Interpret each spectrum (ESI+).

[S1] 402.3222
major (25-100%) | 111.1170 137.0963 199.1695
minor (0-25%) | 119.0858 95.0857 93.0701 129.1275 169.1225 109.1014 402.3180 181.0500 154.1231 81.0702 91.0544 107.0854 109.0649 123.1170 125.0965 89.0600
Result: Fragment formulas: 199.1695 C12H23O2+, 137.0963 C9H13O+, 119.0858 C9H11+, 111.1170 C8H15+, 95.0857 C7H11+, 93.0701 C7H9+. Tentative composition C22H44NO5+. Confidence 0.80. RT 661 s.

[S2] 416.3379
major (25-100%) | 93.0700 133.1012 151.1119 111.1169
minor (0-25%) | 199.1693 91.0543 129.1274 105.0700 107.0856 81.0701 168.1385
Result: Tentative composition C23H46NO5+. Another ion of the same compound would help confirm this. Confidence 0.79. RT 661 s.

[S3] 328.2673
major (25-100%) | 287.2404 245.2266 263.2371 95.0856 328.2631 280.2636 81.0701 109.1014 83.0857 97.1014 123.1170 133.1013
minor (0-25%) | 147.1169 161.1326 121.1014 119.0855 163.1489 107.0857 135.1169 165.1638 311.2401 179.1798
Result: The ion is C19H38NOS+. Another ion of the same compound would help confirm this. Confidence 0.96. RT 662 s.

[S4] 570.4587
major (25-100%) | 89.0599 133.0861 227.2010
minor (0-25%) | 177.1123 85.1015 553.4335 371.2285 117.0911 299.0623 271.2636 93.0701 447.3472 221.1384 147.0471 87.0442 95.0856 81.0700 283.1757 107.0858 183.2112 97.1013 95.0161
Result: Main product ions: 371.2285 C16H35O9+, 227.2010 C14H27O2+, 177.1123 C8H17O4+, 133.0861 C6H13O3+, 89.0599 C4H9O2+, 85.1015 C6H13+. Likely formula C29H60O9 ([M+NH4]+, ion C29H64NO9+). Confidence 0.95. RT 665 s.
Chance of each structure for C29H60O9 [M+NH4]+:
CCCCCCCCCCCCCOCCOCCOCCOCCOCCOCCOCCOCCO: 30%
CC(C)CCCCCCCCCCOCCOCCOCCOCCOCCOCCOCCOCCO: 7%
not listed: 63%

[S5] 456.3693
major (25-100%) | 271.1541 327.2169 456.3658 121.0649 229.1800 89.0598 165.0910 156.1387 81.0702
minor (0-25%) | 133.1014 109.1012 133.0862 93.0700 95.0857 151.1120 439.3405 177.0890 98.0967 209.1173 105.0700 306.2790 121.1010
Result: Assigned ions: 327.2169 C18H31O5+, 271.1541 C14H23O5+, 229.1800 C13H25O3+, 121.0649 C8H9O+. The ion is C26H50NO5+. Confidence 0.91. RT 667 s.

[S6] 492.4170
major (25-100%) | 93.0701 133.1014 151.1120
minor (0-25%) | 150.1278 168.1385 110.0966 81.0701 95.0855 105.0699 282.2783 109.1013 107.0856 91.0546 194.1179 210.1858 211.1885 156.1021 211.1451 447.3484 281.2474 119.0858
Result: Formula C29H53N3O3 ([M+H]+), rings plus double bonds: 5. No structure assigned. RT 669 s.

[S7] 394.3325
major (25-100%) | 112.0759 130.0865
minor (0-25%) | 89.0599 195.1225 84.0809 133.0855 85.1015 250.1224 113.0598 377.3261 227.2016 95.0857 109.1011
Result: Likely formula C24H43NO3 ([M+H]+, ion C24H44NO3+). Confidence 0.85. RT 669 s.

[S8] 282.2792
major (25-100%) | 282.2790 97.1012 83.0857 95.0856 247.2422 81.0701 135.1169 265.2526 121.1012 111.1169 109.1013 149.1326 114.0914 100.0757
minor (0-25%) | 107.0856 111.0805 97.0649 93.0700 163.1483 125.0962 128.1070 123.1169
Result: The ion is C18H36NO+. Likely class: Fatty Acyls. Confidence 1.00. RT 671 s.

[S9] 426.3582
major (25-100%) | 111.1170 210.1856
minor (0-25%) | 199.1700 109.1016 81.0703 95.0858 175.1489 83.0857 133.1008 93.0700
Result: Tentative composition C25H48NO4+. Confidence 0.63. RT 671 s.

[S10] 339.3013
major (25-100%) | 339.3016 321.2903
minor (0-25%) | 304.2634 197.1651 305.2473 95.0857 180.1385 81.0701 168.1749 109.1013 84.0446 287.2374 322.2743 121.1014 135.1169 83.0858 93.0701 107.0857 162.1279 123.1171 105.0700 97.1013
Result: The ion is C20H39N2O2+. Confidence 1.00. RT 672 s.

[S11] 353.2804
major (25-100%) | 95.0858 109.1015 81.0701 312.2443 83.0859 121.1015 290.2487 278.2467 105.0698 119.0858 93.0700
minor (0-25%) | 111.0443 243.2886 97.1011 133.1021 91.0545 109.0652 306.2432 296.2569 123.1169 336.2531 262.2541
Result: Tentative composition C20H37N2O3+. Confidence 0.83. RT 673 s.

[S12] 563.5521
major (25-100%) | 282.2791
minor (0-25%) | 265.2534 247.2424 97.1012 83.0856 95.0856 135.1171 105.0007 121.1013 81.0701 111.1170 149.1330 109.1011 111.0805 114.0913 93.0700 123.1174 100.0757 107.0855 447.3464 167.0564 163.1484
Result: The ion is C36H71N2O2+. Likely class: Fatty Acyls. Confidence 1.00. RT 673 s.

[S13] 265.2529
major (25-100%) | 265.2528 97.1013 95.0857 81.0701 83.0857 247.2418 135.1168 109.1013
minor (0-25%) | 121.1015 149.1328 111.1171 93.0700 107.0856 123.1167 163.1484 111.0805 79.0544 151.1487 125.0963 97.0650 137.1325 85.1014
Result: The ion is C18H33O+. Likely class: Fatty Acyls. Confidence 1.00. Possibly an in-source product of S8. RT 674 s.

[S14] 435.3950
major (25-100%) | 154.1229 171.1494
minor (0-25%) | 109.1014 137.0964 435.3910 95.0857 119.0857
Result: The ion is C27H51N2O2+. Confidence 1.00. RT 675 s.

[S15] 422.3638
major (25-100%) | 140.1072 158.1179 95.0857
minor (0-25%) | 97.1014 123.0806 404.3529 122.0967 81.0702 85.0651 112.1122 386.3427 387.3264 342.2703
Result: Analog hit: FA 18:1 amide of gamma-aminobutyric acid | [M+H]+ | delta +54.0470 | +C4H6. That gives C26H47NO3 ([M+H]+). The scaffold is a hypothesis. RT 677 s.

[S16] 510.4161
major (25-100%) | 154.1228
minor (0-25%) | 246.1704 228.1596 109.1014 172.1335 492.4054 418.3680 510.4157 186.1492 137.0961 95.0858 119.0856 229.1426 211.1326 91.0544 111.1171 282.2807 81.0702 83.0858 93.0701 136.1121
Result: Likely formula C30H55NO5 ([M+H]+, ion C30H56NO5+). Confidence 0.96. RT 678 s.

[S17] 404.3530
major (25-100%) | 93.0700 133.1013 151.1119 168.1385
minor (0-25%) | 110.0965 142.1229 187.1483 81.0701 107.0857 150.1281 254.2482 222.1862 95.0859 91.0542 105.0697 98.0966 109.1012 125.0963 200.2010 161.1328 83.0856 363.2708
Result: Tentative composition C26H46NO2+. Confidence 0.84. RT 679 s.

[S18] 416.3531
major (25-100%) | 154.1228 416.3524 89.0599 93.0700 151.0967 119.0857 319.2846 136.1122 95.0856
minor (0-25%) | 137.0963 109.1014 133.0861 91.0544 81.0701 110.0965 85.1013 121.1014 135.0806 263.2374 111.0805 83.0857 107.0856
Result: Fragments: 154.1228 C9H16NO+, 136.1122 C9H14N+, 119.0857 C9H11+, 93.0700 C7H9+. The ion is C27H46NO2+. Confidence 1.00. RT 680 s.

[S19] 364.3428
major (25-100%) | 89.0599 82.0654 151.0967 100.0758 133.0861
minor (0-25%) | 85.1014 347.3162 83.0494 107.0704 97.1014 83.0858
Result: The ion is C20H46NO4+. Confidence 1.00. RT 681 s.

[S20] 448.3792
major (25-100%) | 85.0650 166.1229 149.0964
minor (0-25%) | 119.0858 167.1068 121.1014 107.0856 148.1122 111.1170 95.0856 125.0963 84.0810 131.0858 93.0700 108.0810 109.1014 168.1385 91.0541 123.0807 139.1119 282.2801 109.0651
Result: The ion is C28H50NO3+. Confidence 0.99. RT 681 s.

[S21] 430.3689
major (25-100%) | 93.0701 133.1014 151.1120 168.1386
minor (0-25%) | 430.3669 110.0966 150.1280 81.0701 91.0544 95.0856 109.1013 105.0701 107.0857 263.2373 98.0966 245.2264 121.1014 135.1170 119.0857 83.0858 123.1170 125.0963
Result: Peaks explained: 151.1120 C10H15O+, 133.1014 C10H13+, 93.0701 C7H9+. The ion is C28H48NO2+. Confidence 1.00. RT 682 s.

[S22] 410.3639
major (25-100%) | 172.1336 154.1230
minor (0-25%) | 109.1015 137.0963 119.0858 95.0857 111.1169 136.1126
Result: Assigned ions: 172.1336 C9H18NO2+, 154.1230 C9H16NO+, 137.0963 C9H13O+, 109.1015 C8H13+. Likely formula C25H47NO3 ([M+H]+, ion C25H48NO3+). Confidence 0.95. RT 682 s.
Chance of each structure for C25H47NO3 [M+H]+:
CCCCCCCCCCCCCCCC(=O)NCC1(CC(=O)O)CCCCC1 (in silico): 15%
2-(hexadecanoylamino)-6-methyl-5-methylideneheptanoic acid, C=C(CCC(NC(=O)CCCCCCCCCCCCCCC)C(=O)O)C(C)C: 5%
not listed: 80%

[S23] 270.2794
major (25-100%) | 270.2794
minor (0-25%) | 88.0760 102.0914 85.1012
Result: Assigned ions: 102.0914 C5H12NO+, 88.0760 C4H10NO+. Likely formula C17H35NO ([M+H]+, ion C17H36NO+). Confidence 0.91. RT 684 s.
Chance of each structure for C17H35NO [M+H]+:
Capsi-amide, CC(=O)NCCCCCCCCCCCCC(C)C: 40%
4-(10-methyldodecyl)morpholine, CCC(C)CCCCCCCCCN1CCOCC1: 17%
Heptadecanamide, CCCCCCCCCCCCCCCCC(N)=O: 8%
N-pentadecylacetamide, CCCCCCCCCCCCCCCNC(C)=O: 7%
4-tridecylmorpholine, CCCCCCCCCCCCCN1CCOCC1: 6%
not listed: 22%

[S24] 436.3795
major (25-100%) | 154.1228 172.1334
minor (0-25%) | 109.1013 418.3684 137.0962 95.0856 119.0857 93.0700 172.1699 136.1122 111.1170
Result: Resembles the [M+H]+ spectrum of FA 18:1 amide of gamma-aminobutyric acid (m/z 368.3159); the precursor differs by +C5H8. Ion C27H50NO3+, neutral C27H49NO3. The link is tentative. RT 688 s.

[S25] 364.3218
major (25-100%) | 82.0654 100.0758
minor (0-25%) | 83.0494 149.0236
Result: The ion is C23H42NO2+. Confidence 0.99. RT 688 s.

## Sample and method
Source given for the study: environmental samples
Instrument: Q Exactive
Study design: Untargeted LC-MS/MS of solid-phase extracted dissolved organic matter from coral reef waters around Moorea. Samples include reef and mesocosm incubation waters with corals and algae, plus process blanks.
Setting: coral reef, Moorea
Extract: solid-phase extraction (PPL)
Material: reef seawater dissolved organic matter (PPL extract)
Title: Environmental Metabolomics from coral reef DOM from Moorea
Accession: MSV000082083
